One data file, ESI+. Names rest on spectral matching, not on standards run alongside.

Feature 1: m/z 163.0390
- 163.039 | 100 "precursor"
- 133.029 | 15 "C8H5O2+"
- 135.044 | 14 "C8H7O2+"
- 95.050 | 4
- 105.034 | 3 "C7H5O+"
- 136.984 | 3
Identity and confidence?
Ion formula C9H7O3+; adduct and structure open. Eluted at 0.0 min.

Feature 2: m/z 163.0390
- 163.039 | 100 "precursor"
- 133.029 | 12 "C8H5O2+"
- 135.044 | 11 "C8H7O2+"
- 95.050 | 4
- 73.979 | 2
Best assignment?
Likely formula C9H6O3 ([M+H]+, ion C9H7O3+). Eluted at 0.1 min.
Possible structures (probability): 0.50 4-Methylphthalic anhydride, Cc1ccc2c(c1)C(=O)OC2=O as [M+H]+; 0.06 3-hydroxy-4-methoxy-3H-2-benzofuran-1-one, COc1cccc2c1C(O)OC2=O as [M+H-H2O]+; 0.04 3-hydroxy-5-methoxy-3H-2-benzofuran-1-one, COc1ccc2c(c1)C(O)OC2=O as [M+H-H2O]+; 0.40 other

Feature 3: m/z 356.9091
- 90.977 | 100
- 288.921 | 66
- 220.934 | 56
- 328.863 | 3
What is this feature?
Unknown. Eluted at 0.4 min.

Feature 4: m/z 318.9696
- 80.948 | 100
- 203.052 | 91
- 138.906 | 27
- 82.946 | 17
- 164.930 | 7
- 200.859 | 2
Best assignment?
No annotation. Eluted at 0.5 min.

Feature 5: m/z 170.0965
- 170.096 | 100 "precursor"
- 93.058 | 15 "C6H7N+•"
- 92.050 | 14 "C6H6N+"
- 143.902 | 5
- 128.971 | 4
Annotation?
Ion formula C12H12N+; adduct and structure open. Class: Benzene and substituted derivatives. Eluted at 1.0 min.

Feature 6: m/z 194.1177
- 194.117 | 100 "precursor"
- 135.044 | 56 "C8H7O2+"
- 58.066 | 17 "C3H8N+"
- 108.055 | 2
Best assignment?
Likely formula C11H15NO2 ([M+H]+, ion C11H16NO2+). Eluted at 1.1 min.
Possible structures for C11H15NO2 [M+H]+ (probability): 0.14 1,3-Benzodioxolylbutanamine, CCC(N)Cc1ccc2c(c1)OCO2; 0.04 3-[[ethyl(methyl)amino]methyl]benzoic acid, CCN(C)Cc1cccc(C(=O)O)c1; 0.82 other

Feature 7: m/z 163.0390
- 163.039 | 100 "precursor"
- 135.044 | 21 "C8H7O2+"
- 133.028 | 17 "C8H5O2+"
- 95.050 | 4
- 59.022 | 3
Best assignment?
Likely formula C9H6O3 ([M+H]+, ion C9H7O3+). Eluted at 1.2 min.
Possible structures (probability): 0.42 4-Methylphthalic anhydride, Cc1ccc2c(c1)C(=O)OC2=O as [M+H]+; 0.04 3-hydroxy-4-methoxy-3H-2-benzofuran-1-one, COc1cccc2c1C(O)OC2=O as [M+H-H2O]+; 0.03 3-hydroxy-7-methoxy-3H-2-benzofuran-1-one, COc1cccc2c1C(=O)OC2O as [M+H-H2O]+; 0.51 other

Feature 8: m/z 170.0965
- 170.096 | 100 "precursor"
- 92.050 | 14 "C6H6N+"
- 93.058 | 14 "C6H7N+•"
- 121.098 | 6
- 54.029 | 5
What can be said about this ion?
Ion formula C12H12N+; adduct and structure open. Class: Benzene and substituted derivatives. Eluted at 1.4 min.

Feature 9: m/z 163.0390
- 163.039 | 100 "precursor"
- 133.029 | 13 "C8H5O2+"
- 135.044 | 12 "C8H7O2+"
- 95.050 | 4
- 105.044 | 3
- 120.038 | 2
What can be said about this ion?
Likely formula C9H6O3 ([M+H]+, ion C9H7O3+). Eluted at 1.4 min.
Possible structures (probability): 0.49 4-Methylphthalic anhydride, Cc1ccc2c(c1)C(=O)OC2=O as [M+H]+; 0.06 3-hydroxy-4-methoxy-3H-2-benzofuran-1-one, COc1cccc2c1C(O)OC2=O as [M+H-H2O]+; 0.45 other

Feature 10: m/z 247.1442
- 188.071 | 100 "C11H10NO2+"
- 60.082 | 45 "C3H10N+ protonated trimethylamine"
- 146.060 | 44 "C9H8NO+"
- 144.081 | 6 "C10H10N+"
- 118.066 | 6 "C8H8N+"
- 247.145 | 5 "precursor"
- 170.061 | 3 "C11H8NO+"
Identity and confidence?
Level 2: Hypaphorine | C14H18N2O2 | [M+H]+ | C[N+](C)(C)C(Cc1c[nH]c2ccccc12)C(=O)[O-]. (Organic acids and derivatives / Carboxylic acids and derivatives). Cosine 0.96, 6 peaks. Eluted at 1.5 min.

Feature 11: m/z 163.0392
- 163.039 | 100 "precursor"
- 135.044 | 14 "C8H7O2+"
- 133.029 | 12 "C8H5O2+"
- 95.050 | 4
- 156.804 | 3
What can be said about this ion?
Likely formula C9H6O3 ([M+H]+, ion C9H7O3+). Eluted at 2.0 min.
Possible structures (probability): 0.49 4-Methylphthalic anhydride, Cc1ccc2c(c1)C(=O)OC2=O as [M+H]+; 0.03 3-hydroxy-4-methoxy-3H-2-benzofuran-1-one, COc1cccc2c1C(O)OC2=O as [M+H-H2O]+; 0.48 other

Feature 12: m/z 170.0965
- 170.096 | 100 "precursor"
- 93.058 | 12 "C6H7N+•"
- 92.050 | 10 "C6H6N+"
- 146.981 | 3
- 108.138 | 2
- 73.063 | 2
- 87.010 | 2
Identity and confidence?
Ion formula C12H12N+; adduct and structure open. Class: Benzene and substituted derivatives. Eluted at 2.1 min.

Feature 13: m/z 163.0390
- 163.039 | 100 "precursor"
- 135.044 | 13 "C8H7O2+"
- 133.029 | 11 "C8H5O2+"
- 95.049 | 3
- 61.013 | 2
What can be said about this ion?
Likely formula C9H6O3 ([M+H]+, ion C9H7O3+). Eluted at 2.2 min.
Possible structures (probability): 0.42 4-Methylphthalic anhydride, Cc1ccc2c(c1)C(=O)OC2=O as [M+H]+; 0.06 3-hydroxy-4-methoxy-3H-2-benzofuran-1-one, COc1cccc2c1C(O)OC2=O as [M+H-H2O]+; 0.03 3-hydroxy-7-methoxy-3H-2-benzofuran-1-one, COc1cccc2c1C(=O)OC2O as [M+H-H2O]+; 0.49 other

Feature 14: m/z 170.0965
- 170.096 | 100 "precursor"
- 93.058 | 17 "C6H7N+•"
- 92.050 | 16 "C6H6N+"
- 122.885 | 5
- 79.002 | 4
What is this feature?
Ion formula C12H12N+; adduct and structure open. Class: Benzene and substituted derivatives. Eluted at 2.4 min.

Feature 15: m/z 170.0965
- 170.096 | 100 "precursor"
- 92.050 | 12 "C6H6N+"
- 93.058 | 12 "C6H7N+•"
- 100.864 | 5
- 64.992 | 4
- 50.936 | 4
What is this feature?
Ion formula C12H12N+; adduct and structure open. Class: Benzene and substituted derivatives. Eluted at 2.5 min.

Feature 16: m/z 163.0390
- 163.039 | 100 "precursor"
- 133.028 | 12 "C8H5O2+"
- 135.044 | 11 "C8H7O2+"
- 95.050 | 5
- 94.883 | 3
Best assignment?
Likely formula C9H6O3 ([M+H]+, ion C9H7O3+). Eluted at 2.6 min.
Possible structures (probability): 0.47 4-Methylphthalic anhydride, Cc1ccc2c(c1)C(=O)OC2=O as [M+H]+; 0.07 3-hydroxy-4-methoxy-3H-2-benzofuran-1-one, COc1cccc2c1C(O)OC2=O as [M+H-H2O]+; 0.46 other

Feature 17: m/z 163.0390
- 163.039 | 100 "precursor"
- 135.044 | 15 "C8H7O2+"
- 133.029 | 14 "C8H5O2+"
- 95.050 | 3
- 160.973 | 3
Best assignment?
Likely formula C9H6O3 ([M+H]+, ion C9H7O3+). Eluted at 2.7 min.
Possible structures (probability): 0.42 4-Methylphthalic anhydride, Cc1ccc2c(c1)C(=O)OC2=O as [M+H]+; 0.06 3-hydroxy-4-methoxy-3H-2-benzofuran-1-one, COc1cccc2c1C(O)OC2=O as [M+H-H2O]+; 0.52 other

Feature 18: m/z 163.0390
- 163.039 | 100 "precursor"
- 135.044 | 16 "C8H7O2+"
- 133.028 | 13 "C8H5O2+"
- 95.050 | 3
- 58.949 | 3
- 77.039 | 2 "C6H5+"
What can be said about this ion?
Ion formula C9H7O3+; adduct and structure open. Eluted at 3.2 min.

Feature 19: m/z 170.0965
- 170.096 | 100 "precursor"
- 93.058 | 15 "C6H7N+•"
- 92.050 | 12 "C6H6N+"
- 146.981 | 3
- 105.048 | 2
- 142.899 | 2
- 124.841 | 2
Which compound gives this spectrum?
Ion formula C12H12N+; adduct and structure open. Class: Benzene and substituted derivatives. Eluted at 3.6 min.

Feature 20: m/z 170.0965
- 170.096 | 100 "precursor"
- 93.058 | 12 "C6H7N+•"
- 92.050 | 10 "C6H6N+"
- 88.076 | 3
- 146.981 | 3
- 119.939 | 1
Identity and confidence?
Ion formula C12H12N+; adduct and structure open. Class: Benzene and substituted derivatives. Eluted at 3.6 min.

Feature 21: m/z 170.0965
- 170.096 | 100 "precursor"
- 92.050 | 14 "C6H6N+"
- 93.058 | 12 "C6H7N+•"
- 122.885 | 4
- 159.160 | 4
- 155.146 | 4
- 101.093 | 4
Best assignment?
Ion formula C12H12N+; adduct and structure open. Class: Benzene and substituted derivatives. Eluted at 3.7 min.

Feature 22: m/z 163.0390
- 163.039 | 100 "precursor"
- 133.028 | 12 "C8H5O2+"
- 135.044 | 11 "C8H7O2+"
- 95.050 | 5
- 84.960 | 3
- 152.918 | 3
Identity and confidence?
Likely formula C9H6O3 ([M+H]+, ion C9H7O3+). Eluted at 3.9 min.
Possible structures (probability): 0.47 4-Methylphthalic anhydride, Cc1ccc2c(c1)C(=O)OC2=O as [M+H]+; 0.07 3-hydroxy-4-methoxy-3H-2-benzofuran-1-one, COc1cccc2c1C(O)OC2=O as [M+H-H2O]+; 0.46 other

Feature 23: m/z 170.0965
- 170.096 | 100 "precursor"
- 93.058 | 14 "C6H7N+•"
- 92.050 | 12 "C6H6N+"
- 74.070 | 4
Best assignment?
Ion formula C12H12N+; adduct and structure open. Eluted at 3.9 min.

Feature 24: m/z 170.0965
- 170.096 | 100 "precursor"
- 92.050 | 13 "C6H6N+"
- 93.058 | 11 "C6H7N+•"
- 146.981 | 4
Best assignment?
Ion formula C12H12N+; adduct and structure open. Eluted at 4.0 min.

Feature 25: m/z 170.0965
- 170.096 | 100 "precursor"
- 93.058 | 14 "C6H7N+•"
- 92.050 | 12 "C6H6N+"
- 76.967 | 5
- 75.091 | 5
What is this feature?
Ion formula C12H12N+; adduct and structure open. Class: Benzene and substituted derivatives. Eluted at 4.2 min.

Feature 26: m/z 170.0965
- 170.096 | 100 "precursor"
- 93.058 | 13 "C6H7N+•"
- 92.050 | 11 "C6H6N+"
- 112.956 | 5
- 59.053 | 4
- 161.194 | 4
- 155.084 | 4
Best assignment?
Ion formula C12H12N+; adduct and structure open. Class: Benzene and substituted derivatives. Eluted at 4.5 min.

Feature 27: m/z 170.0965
- 170.096 | 100 "precursor"
- 93.058 | 11 "C6H7N+•"
- 92.050 | 11 "C6H6N+"
- 81.065 | 4
What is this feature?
Ion formula C12H12N+; adduct and structure open. Eluted at 4.8 min.

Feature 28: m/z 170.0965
- 170.096 | 100 "precursor"
- 92.050 | 12 "C6H6N+"
- 93.058 | 10 "C6H7N+•"
- 153.069 | 4 "C12H9+"
Best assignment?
Ion formula C12H12N+; adduct and structure open. Class: Benzene and substituted derivatives. Eluted at 5.0 min.

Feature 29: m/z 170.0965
- 170.096 | 100 "precursor"
- 92.050 | 13 "C6H6N+"
- 93.058 | 13 "C6H7N+•"
- 123.859 | 4
Annotation?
Ion formula C12H12N+; adduct and structure open. Eluted at 5.1 min.

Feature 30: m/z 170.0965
- 170.096 | 100 "precursor"
- 93.058 | 13 "C6H7N+•"
- 92.050 | 11 "C6H6N+"
- 92.918 | 5
- 106.856 | 5
- 85.948 | 5
- 146.983 | 5
Annotation?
Ion formula C12H12N+; adduct and structure open. Class: Benzene and substituted derivatives. Eluted at 5.4 min.

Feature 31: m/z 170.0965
- 170.096 | 100 "precursor"
- 92.050 | 12 "C6H6N+"
- 93.058 | 12 "C6H7N+•"
- 68.044 | 4
Identity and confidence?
Ion formula C12H12N+; adduct and structure open. Eluted at 5.7 min.

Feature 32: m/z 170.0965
- 170.096 | 100 "precursor"
- 92.050 | 16 "C6H6N+"
- 93.058 | 15 "C6H7N+•"
- 121.053 | 4
- 116.069 | 4
- 61.011 | 3
Annotation?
Ion formula C12H12N+; adduct and structure open. Class: Benzene and substituted derivatives. Eluted at 6.3 min.

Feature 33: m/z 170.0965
- 170.096 | 100 "precursor"
- 93.058 | 12 "C6H7N+•"
- 92.050 | 11 "C6H6N+"
- 114.095 | 4
- 73.035 | 3
What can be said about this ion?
Ion formula C12H12N+; adduct and structure open. Class: Benzene and substituted derivatives. Eluted at 6.5 min.

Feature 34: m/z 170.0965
- 170.096 | 100 "precursor"
- 93.058 | 12 "C6H7N+•"
- 92.050 | 11 "C6H6N+"
- 86.971 | 4
- 60.897 | 4
What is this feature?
Ion formula C12H12N+; adduct and structure open. Class: Benzene and substituted derivatives. Eluted at 6.6 min.

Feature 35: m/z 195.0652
- 163.039 | 100 "C9H7O3+"
- 136.047 | 12
- 135.044 | 8 "C8H7O2+"
Identity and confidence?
Likely formula C10H10O4 ([M+H]+, ion C10H11O4+). Eluted at 7.1 min.
Possible structures for C10H10O4 [M+H]+ (probability): 0.30 Methyl 2,5-dihydroxycinnamate, COC(=O)C=Cc1cc(O)ccc1O; 0.10 Methyl caffeate, COC(=O)C=Cc1ccc(O)c(O)c1; 0.07 Dimethyl phthalate, COC(=O)c1ccccc1C(=O)OC; 0.53 other

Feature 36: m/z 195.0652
- 163.039 | 100 "C9H7O3+"
- 136.048 | 12
- 135.044 | 5 "C8H7O2+"
Annotation?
Likely formula C10H10O4 ([M+H]+, ion C10H11O4+). Eluted at 7.2 min.
Possible structures for C10H10O4 [M+H]+ (probability): 0.30 Methyl 2,5-dihydroxycinnamate, COC(=O)C=Cc1cc(O)ccc1O; 0.10 Methyl caffeate, COC(=O)C=Cc1ccc(O)c(O)c1; 0.07 Dimethyl phthalate, COC(=O)c1ccccc1C(=O)OC; 0.53 other

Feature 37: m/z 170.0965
- 170.096 | 100 "precursor"
- 92.051 | 11 "C6H6N+"
- 93.058 | 11 "C6H7N+•"
- 136.898 | 3
Annotation?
Ion formula C12H12N+; adduct and structure open. Eluted at 7.2 min.

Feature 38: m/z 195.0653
- 163.039 | 100 "C9H7O3+"
- 136.048 | 12
- 135.044 | 8 "C8H7O2+"
Annotation?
Likely formula C10H10O4 ([M+H]+, ion C10H11O4+). Eluted at 7.3 min.
Possible structures for C10H10O4 [M+H]+ (probability): 0.30 Methyl 2,5-dihydroxycinnamate, COC(=O)C=Cc1cc(O)ccc1O; 0.10 Methyl caffeate, COC(=O)C=Cc1ccc(O)c(O)c1; 0.07 Dimethyl phthalate, COC(=O)c1ccccc1C(=O)OC; 0.53 other

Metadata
Source: Pueraria montana var. lobata
Mass spectrometer: orbitrap Q-Exactive focus
Material: donor compartment buffer with extract after jejunum exposure
Time: 100 min
Treatment: exposed to porcine jejunum
Study: 2107 absorption Pueraria montana lobata
